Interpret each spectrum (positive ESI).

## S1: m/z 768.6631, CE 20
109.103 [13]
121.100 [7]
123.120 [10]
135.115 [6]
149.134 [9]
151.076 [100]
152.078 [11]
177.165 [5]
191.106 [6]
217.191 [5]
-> Likely formula C53H82O2 ([M+NH4]+, ion C53H86NO2+). Estimated probability 0.92. Eluted at 6.2 min.
Peaks: 109.103: C8H13+ | 121.100: C9H13+ | 135.115: C10H15+ | 149.134: C11H17+ | 151.076: C9H11O2+ | 177.165: C13H21+ | 191.106: C12H15O2+
Structure candidates for C53H82O2 [M+NH4]+, most likely first: plastochromanol 8, CC(C)=CCCC(C)=CCCC(C)=CCCC(C)=CCCC(C)=CCCC(C)=CCCC(C)=CCCC(C)=CCCC1(C)CCc2cc(O)c(C)c(C)c2O1: 0.18 | plastoquinol-9, CC(C)=CCCC(C)=CCCC(C)=CCCC(C)=CCCC(C)=CCCC(C)=CCCC(C)=CCCC(C)=CCCC(C)=CCc1cc(O)c(C)c(C)c1O: 0.12 | something else: 0.70

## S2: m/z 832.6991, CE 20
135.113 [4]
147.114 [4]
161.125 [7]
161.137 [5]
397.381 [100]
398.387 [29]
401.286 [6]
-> C51H90O7, seen as [M+NH4]+. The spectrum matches Sitoindoside I, CCCCCCCCCCCCCCCC(=O)OCC1OC(OC2CCC3(C)C(=CCC4C3CCC3(C)C(C(C)CCC(CC)C(C)C)CCC43)C2)C(O)C(O)C1O (MSI level 2). The spectrum does not place double bonds or branches. Eluted at 6.2 min.
Peaks: 397.381: C29H49+

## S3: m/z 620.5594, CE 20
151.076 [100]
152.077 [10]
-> Likely formula C39H70O4 ([M+NH4]+, ion C39H74NO4+). Estimated probability 0.95. Eluted at 6.5 min.
Peaks: 151.076: C9H11O2+
Structure candidates for C39H70O4 [M+NH4]+, most likely first: CCCCCCCCCCCCCCCCCCCCCCCCCCCCCC(=O)OCCc1ccc(OC)c(O)c1 (in silico): 0.15 | CCCCCCCCCCCCCCCCCCCCCCCCCCCCCC(=O)OCCc1ccc(O)c(OC)c1 (in silico): 0.05 | something else: 0.80

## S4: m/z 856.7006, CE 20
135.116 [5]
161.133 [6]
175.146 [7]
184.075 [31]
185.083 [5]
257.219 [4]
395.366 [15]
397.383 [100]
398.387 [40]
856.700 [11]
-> Precursor ion composition C53H94NO7+; no structure assigned. Eluted at 6.0 min.
Peaks: 135.116: C10H15+ | 161.133: C12H17+ | 184.075: C12H10NO+ | 395.366: C29H47+ | 397.383: C29H49+ | 856.700: C53H94NO7+ (precursor)

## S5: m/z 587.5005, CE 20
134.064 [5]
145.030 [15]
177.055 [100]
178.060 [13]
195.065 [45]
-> Ion formula C38H67O4+; adduct and structure open. Estimated probability 0.99. Eluted at 6.3 min.
Peaks: 145.030: C9H5O2+ | 177.055: C10H9O3+ | 195.065: C10H11O4+

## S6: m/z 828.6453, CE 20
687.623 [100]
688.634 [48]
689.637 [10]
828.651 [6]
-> Lipid: PE 42:2 (C47H90NO8P, [M+H]+). Eluted at 6.0 min.
Peaks: 688.634: C41H87NO4P+ | 828.651: C47H91NO8P+ (precursor)

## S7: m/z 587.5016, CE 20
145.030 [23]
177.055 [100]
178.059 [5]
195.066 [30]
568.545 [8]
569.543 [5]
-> Ion formula C38H67O4+; adduct and structure open. Estimated probability 0.99. Eluted at 6.3 min.
Peaks: 145.030: C9H5O2+ | 177.055: C10H9O3+ | 195.066: C10H11O4+

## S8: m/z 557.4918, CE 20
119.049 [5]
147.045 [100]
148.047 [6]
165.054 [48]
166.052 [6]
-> Ion formula C37H65O3+; adduct and structure open. Estimated probability 0.99. Eluted at 6.4 min.
Peaks: 119.049: C8H7O+ | 147.045: C9H7O2+ | 165.054: C9H9O3+

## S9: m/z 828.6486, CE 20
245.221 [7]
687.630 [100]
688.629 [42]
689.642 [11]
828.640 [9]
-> Fragments are those of a phosphatidylethanolamine. Mass fits PE 42:2, C47H90NO8P, as [M+H]+. Eluted at 6.1 min.
Peaks: 687.630: C45H83O4+ | 828.640: C47H91NO8P+ (precursor)

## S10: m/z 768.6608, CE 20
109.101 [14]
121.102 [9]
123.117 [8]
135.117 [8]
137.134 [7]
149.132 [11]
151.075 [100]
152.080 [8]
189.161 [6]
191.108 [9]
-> Likely formula C53H82O2 ([M+NH4]+, ion C53H86NO2+). Likely class: Prenol lipids. Estimated probability 0.91. Eluted at 6.2 min.
Peaks: 109.101: C8H13+ | 121.102: C9H13+ | 123.117: C9H15+ | 135.117: C10H15+ | 137.134: C10H17+ | 149.132: C11H17+ | 151.075: C9H11O2+ | 191.108: C12H15O2+
Structure candidates for C53H82O2 [M+NH4]+, most likely first: plastochromanol 8, CC(C)=CCCC(C)=CCCC(C)=CCCC(C)=CCCC(C)=CCCC(C)=CCCC(C)=CCCC(C)=CCCC1(C)CCc2cc(O)c(C)c(C)c2O1: 0.18 | plastoquinol-9, CC(C)=CCCC(C)=CCCC(C)=CCCC(C)=CCCC(C)=CCCC(C)=CCCC(C)=CCCC(C)=CCCC(C)=CCc1cc(O)c(C)c(C)c1O: 0.12 | something else: 0.70

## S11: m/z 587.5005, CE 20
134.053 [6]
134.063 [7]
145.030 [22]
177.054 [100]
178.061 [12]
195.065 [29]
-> Ion formula C38H67O4+; adduct and structure open. Estimated probability 0.99. Eluted at 6.3 min.
Peaks: 145.030: C9H5O2+ | 177.054: C10H9O3+ | 195.065: C10H11O4+

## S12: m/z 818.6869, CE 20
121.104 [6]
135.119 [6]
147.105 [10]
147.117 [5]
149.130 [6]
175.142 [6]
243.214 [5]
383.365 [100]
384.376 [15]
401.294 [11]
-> [M+NH4]+ of C50H88O7. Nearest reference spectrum Glucopyranoside, (3beta,24R)-ergost-5-en-3-yl, 6-hexadecanoate, C(CCCCCCCCC)CCCCCC(=O)OCC1OC(OC2CCC3(C)C(=CCC4C3CCC3(C)C(C(C)CCC(C)C(C)C)CCC43)C2)C(O)C(O)C1O; the fit is partial, so an isomer is as likely. Chain, branch and double-bond positions are not determined. Eluted at 6.0 min.
Peaks: 147.117: C11H15+ | 383.365: C28H47+

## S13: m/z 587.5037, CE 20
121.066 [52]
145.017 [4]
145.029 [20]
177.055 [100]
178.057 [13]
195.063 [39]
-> Ion formula C38H67O4+; adduct and structure open. Estimated probability 0.99. Eluted at 6.5 min.
Peaks: 121.066: C8H9O+ | 145.029: C9H5O2+ | 177.055: C10H9O3+

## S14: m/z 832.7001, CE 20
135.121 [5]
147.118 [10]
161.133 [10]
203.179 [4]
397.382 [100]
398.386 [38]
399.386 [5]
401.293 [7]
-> [M+NH4]+ of Sitoindoside I (C51H90O7); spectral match. CCCCCCCCCCCCCCCC(=O)OCC1OC(OC2CCC3(C)C(=CCC4C3CCC3(C)C(C(C)CCC(CC)C(C)C)CCC43)C2)C(O)C(O)C1O The spectrum does not place double bonds or branches. Eluted at 6.1 min.
Peaks: 147.118: C11H15+ | 161.133: C12H17+ | 203.179: C15H23+ | 397.382: C29H49+

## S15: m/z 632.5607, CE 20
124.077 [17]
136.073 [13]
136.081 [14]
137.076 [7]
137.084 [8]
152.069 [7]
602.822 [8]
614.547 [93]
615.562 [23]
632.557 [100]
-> Ion formula probably C40H74NO4+. Estimated probability 0.55. Eluted at 6.5 min.
Peaks: 124.077: C7H10NO+ | 152.069: C8H10NO2+ | 614.547: C40H72NO3+ loss of H2O | 632.557: C40H74NO4+ (precursor)
Structure candidates for C40H73NO4 [M+H]+, most likely first: CCCCCCCCCCCCCCCCCCCCCCCCCCCCCCCC(=O)NCC(O)c1ccc(O)c(O)c1 (in silico): 0.11 | something else: 0.89

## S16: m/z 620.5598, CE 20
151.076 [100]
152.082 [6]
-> Likely formula C39H70O4 ([M+NH4]+, ion C39H74NO4+). Estimated probability 0.96. Eluted at 6.5 min.
Peaks: 151.076: C9H11O2+
Structure candidates for C39H70O4 [M+NH4]+, most likely first: CCCCCCCCCCCCCCCCCCCCCCCCCCCCCC(=O)OCCc1ccc(OC)c(O)c1 (in silico): 0.15 | CCCCCCCCCCCCCCCCCCCCCCCCCCCCCC(=O)OCCc1ccc(O)c(OC)c1 (in silico): 0.05 | something else: 0.80

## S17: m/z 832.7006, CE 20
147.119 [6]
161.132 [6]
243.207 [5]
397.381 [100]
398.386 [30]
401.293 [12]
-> Level 2: Sitoindoside I | C51H90O7 | [M+NH4]+ | CCCCCCCCCCCCCCCC(=O)OCC1OC(OC2CCC3(C)C(=CCC4C3CCC3(C)C(C(C)CCC(CC)C(C)C)CCC43)C2)C(O)C(O)C1O Branching and double-bond position are not determined by this spectrum. Eluted at 6.2 min.
Peaks: 161.132: C12H17+ | 397.381: C29H49+

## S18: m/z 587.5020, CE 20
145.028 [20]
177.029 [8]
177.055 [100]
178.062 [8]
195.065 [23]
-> Ion formula C38H67O4+; adduct and structure open. Estimated probability 0.99. Eluted at 6.3 min.
Peaks: 145.028: C9H5O2+ | 177.055: C10H9O3+ | 195.065: C10H11O4+

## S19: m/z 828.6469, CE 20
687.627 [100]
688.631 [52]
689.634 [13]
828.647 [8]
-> phosphatidylethanolamine; PE 42:2; C47H90NO8P; [M+H]+. Eluted at 6.0 min.
Peaks: 687.627: C45H83O4+ | 828.647: C47H91NO8P+ (precursor)

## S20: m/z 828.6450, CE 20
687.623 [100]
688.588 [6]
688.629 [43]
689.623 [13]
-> PE 42:2, C47H90NO8P, [M+H]+; phosphatidylethanolamine by its class-specific fragments. Eluted at 6.1 min.
Peaks: 688.588: C43H78NO5+

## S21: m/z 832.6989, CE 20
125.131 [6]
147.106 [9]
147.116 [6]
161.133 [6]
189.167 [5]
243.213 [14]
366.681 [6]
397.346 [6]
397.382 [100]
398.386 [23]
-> Tentative: Sitoindoside I (C51H90O7, [M+NH4]+), C12CCC(C(C)CCC(CC)C(C)C)C1(C)CCC1C2CC=C2CC(OC3OC(COC(=O)CCCCCCCCCCCCCCC)C(O)C(O)C3O)CCC21C, or a close isomer. Chain isomers are possible. Eluted at 6.3 min.
Peaks: 125.131: C9H17+ | 147.116: C11H15+ | 161.133: C12H17+ | 243.213: C18H27+ | 397.382: C29H49+

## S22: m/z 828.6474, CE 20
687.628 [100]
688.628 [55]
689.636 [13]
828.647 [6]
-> Level 3: PE 42:2 | C47H90NO8P | [M+H]+. Eluted at 6.0 min.
Peaks: 687.628: C45H83O4+ | 688.628: C44H82NO4+ | 828.647: C47H91NO8P+ (precursor)

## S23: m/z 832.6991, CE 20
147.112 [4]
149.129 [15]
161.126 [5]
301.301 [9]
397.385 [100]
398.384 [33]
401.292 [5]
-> [M+NH4]+ of Sitoindoside I (C51H90O7); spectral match. CCCCCCCCCCCCCCCC(=O)OCC1OC(OC2CCC3(C)C(=CCC4C3CCC3(C)C(C(C)CCC(CC)C(C)C)CCC43)C2)C(O)C(O)C1O Chain, branch and double-bond positions are not determined. Eluted at 6.2 min.
Peaks: 397.385: C29H49+ | 401.292: C22H41O6+

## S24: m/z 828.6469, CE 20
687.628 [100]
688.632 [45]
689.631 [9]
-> PE 42:2, C47H90NO8P, [M+H]+; phosphatidylethanolamine by its class-specific fragments. Eluted at 6.1 min.
Peaks: 687.628: C45H83O4+

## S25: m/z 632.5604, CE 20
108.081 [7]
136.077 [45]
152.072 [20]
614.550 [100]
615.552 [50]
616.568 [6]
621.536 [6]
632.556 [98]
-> Ion formula probably C40H74NO4+. Estimated probability 0.55. Eluted at 6.4 min.
Peaks: 108.081: C7H10N+ | 136.077: C8H10NO+ | 152.072: C8H10NO2+ | 614.550: C40H72NO3+ loss of H2O | 632.556: C40H74NO4+ (precursor)
Structure candidates for C40H73NO4 [M+H]+, most likely first: CCCCCCCCCCCCCCCCCCCCCCCCCCCCCCCC(=O)NCC(O)c1ccc(O)c(O)c1 (in silico): 0.11 | something else: 0.89

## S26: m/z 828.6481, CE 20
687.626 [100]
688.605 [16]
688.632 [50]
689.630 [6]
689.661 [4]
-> Fragments are those of a phosphatidylethanolamine. Mass fits PE 42:2, C47H90NO8P, as [M+H]+. Eluted at 6.1 min.
Peaks: 687.626: C45H83O4+

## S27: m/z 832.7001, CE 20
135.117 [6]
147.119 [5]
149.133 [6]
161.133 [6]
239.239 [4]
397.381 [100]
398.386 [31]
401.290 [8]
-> C51H90O7, seen as [M+NH4]+. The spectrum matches Sitoindoside I, CCCCCCCCCCCCCCCC(=O)OCC1OC(OC2CCC3(C)C(=CCC4C3CCC3(C)C(C(C)CCC(CC)C(C)C)CCC43)C2)C(O)C(O)C1O (MSI level 2). Branching and double-bond position are not determined by this spectrum. Eluted at 6.1 min.
Peaks: 135.117: C10H15+ | 149.133: C11H17+ | 161.133: C12H17+ | 239.239: C16H31O+ | 397.381: C29H49+ | 401.290: C22H41O6+

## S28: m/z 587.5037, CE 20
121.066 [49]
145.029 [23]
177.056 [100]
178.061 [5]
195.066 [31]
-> Ion formula C38H67O4+; adduct and structure open. Estimated probability 0.99. Eluted at 6.5 min.
Peaks: 121.066: C8H9O+ | 145.029: C9H5O2+ | 177.056: C10H9O3+ | 195.066: C10H11O4+

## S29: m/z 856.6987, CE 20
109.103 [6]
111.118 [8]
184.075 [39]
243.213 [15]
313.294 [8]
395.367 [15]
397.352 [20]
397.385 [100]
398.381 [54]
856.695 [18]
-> Formula only (level 4): ion C53H94NO7+; adduct uncertain. Eluted at 6.0 min.
Peaks: 109.103: C8H13+ | 111.118: C8H15+ | 184.075: C12H10NO+ | 243.213: C18H27+ | 395.367: C29H47+ | 397.385: C29H49+ | 398.381: C28H48N+ | 856.695: C53H94NO7+ (precursor)

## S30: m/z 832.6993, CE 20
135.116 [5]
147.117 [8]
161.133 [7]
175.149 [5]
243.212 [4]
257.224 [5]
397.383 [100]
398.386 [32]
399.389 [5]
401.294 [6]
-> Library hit: Sitoindoside I; C51H90O7; [M+NH4]+; CCCCCCCCCCCCCCCC(=O)OCC1OC(OC2CCC3(C)C(=CCC4C3CCC3(C)C(C(C)CCC(CC)C(C)C)CCC43)C2)C(O)C(O)C1O. The spectrum does not place double bonds or branches. Eluted at 6.2 min.
Peaks: 135.116: C10H15+ | 147.117: C11H15+ | 161.133: C12H17+ | 175.149: C13H19+ | 243.212: C18H27+ | 257.224: C19H29+ | 397.383: C29H49+

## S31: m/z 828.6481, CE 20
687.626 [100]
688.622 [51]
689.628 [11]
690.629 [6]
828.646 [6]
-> PE 42:2, C47H90NO8P, [M+H]+; phosphatidylethanolamine by its class-specific fragments. Only the total of carbons and double bonds is known. Eluted at 6.1 min.
Peaks: 687.626: C45H83O4+ | 828.646: C47H91NO8P+ (precursor)

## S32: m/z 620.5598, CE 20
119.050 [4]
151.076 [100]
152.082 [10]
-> Likely formula C39H70O4 ([M+NH4]+, ion C39H74NO4+). Estimated probability 0.96. Eluted at 6.5 min.
Peaks: 119.050: C8H7O+ | 151.076: C9H11O2+
Structure candidates for C39H70O4 [M+NH4]+, most likely first: CCCCCCCCCCCCCCCCCCCCCCCCCCCCCC(=O)OCCc1ccc(OC)c(O)c1 (in silico): 0.15 | CCCCCCCCCCCCCCCCCCCCCCCCCCCCCC(=O)OCCc1ccc(O)c(OC)c1 (in silico): 0.05 | something else: 0.80

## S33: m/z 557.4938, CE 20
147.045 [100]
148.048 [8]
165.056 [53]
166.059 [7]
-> Likely formula C37H64O3 ([M+H]+, ion C37H65O3+). Estimated probability 0.99. Eluted at 6.4 min.
Peaks: 147.045: C9H7O2+ | 165.056: C9H9O3+
Structure candidates for C37H64O3 [M+H]+, most likely first: octacosyl 3-(4-hydroxyphenyl)prop-2-enoate, CCCCCCCCCCCCCCCCCCCCCCCCCCCCOC(=O)C=Cc1ccc(O)cc1: 0.49 | something else: 0.51

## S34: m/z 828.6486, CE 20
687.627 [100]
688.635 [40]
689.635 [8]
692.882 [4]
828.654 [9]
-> PE 42:2, C47H90NO8P, [M+H]+; phosphatidylethanolamine by its class-specific fragments. Only the total of carbons and double bonds is known. Eluted at 6.1 min.
Peaks: 687.627: C45H83O4+ | 688.635: C41H87NO4P+ | 828.654: C47H91NO8P+ (precursor)

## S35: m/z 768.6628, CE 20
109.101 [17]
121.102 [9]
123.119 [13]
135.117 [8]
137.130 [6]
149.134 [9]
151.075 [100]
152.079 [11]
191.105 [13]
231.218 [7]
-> Likely formula C53H82O2 ([M+NH4]+, ion C53H86NO2+). Estimated probability 0.91. Eluted at 6.2 min.
Peaks: 109.101: C8H13+ | 121.102: C9H13+ | 135.117: C10H15+ | 151.075: C9H11O2+ | 191.105: C12H15O2+
Structure candidates for C53H82O2 [M+NH4]+, most likely first: plastochromanol 8, CC(C)=CCCC(C)=CCCC(C)=CCCC(C)=CCCC(C)=CCCC(C)=CCCC(C)=CCCC(C)=CCCC1(C)CCc2cc(O)c(C)c(C)c2O1: 0.18 | plastoquinol-9, CC(C)=CCCC(C)=CCCC(C)=CCCC(C)=CCCC(C)=CCCC(C)=CCCC(C)=CCCC(C)=CCCC(C)=CCc1cc(O)c(C)c(C)c1O: 0.12 | something else: 0.70

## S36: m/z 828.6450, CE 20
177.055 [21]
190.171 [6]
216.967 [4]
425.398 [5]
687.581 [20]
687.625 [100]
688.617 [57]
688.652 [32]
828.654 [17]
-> PE 42:2, C47H90NO8P, [M+H]+; phosphatidylethanolamine by its class-specific fragments. Eluted at 6.2 min.
Peaks: 177.055: C10H9O3+ | 425.398: C27H53O3+ | 687.625: C45H83O4+ | 828.654: C47H91NO8P+ (precursor)

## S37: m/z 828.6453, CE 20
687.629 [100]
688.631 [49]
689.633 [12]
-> phosphatidylethanolamine; PE 42:2; C47H90NO8P; [M+H]+. Eluted at 6.0 min.
Peaks: 687.629: C45H83O4+

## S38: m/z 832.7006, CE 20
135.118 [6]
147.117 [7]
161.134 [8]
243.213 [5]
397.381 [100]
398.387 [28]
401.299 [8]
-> C51H90O7, seen as [M+NH4]+. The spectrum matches Sitoindoside I, C(OC(=O)CCCCCCCCCCCCCCC)C1OC(OC2CCC3(C)C(=CCC4C3CCC3(C)C(C(C)CCC(CC)C(C)C)CCC43)C2)C(O)C(O)C1O (MSI level 2). The spectrum does not place double bonds or branches. Eluted at 6.2 min.
Peaks: 135.118: C10H15+ | 147.117: C11H15+ | 161.134: C12H17+ | 243.213: C18H27+ | 397.381: C29H49+

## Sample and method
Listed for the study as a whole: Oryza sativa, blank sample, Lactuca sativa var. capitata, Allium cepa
Instrument: Waters Xevo G2 Q-Tof
Sample: tissue: leaf, stem; organism: Allium cepa; growth med: soil (promix and vermiculite); cultivar: Fresh red
Dataset: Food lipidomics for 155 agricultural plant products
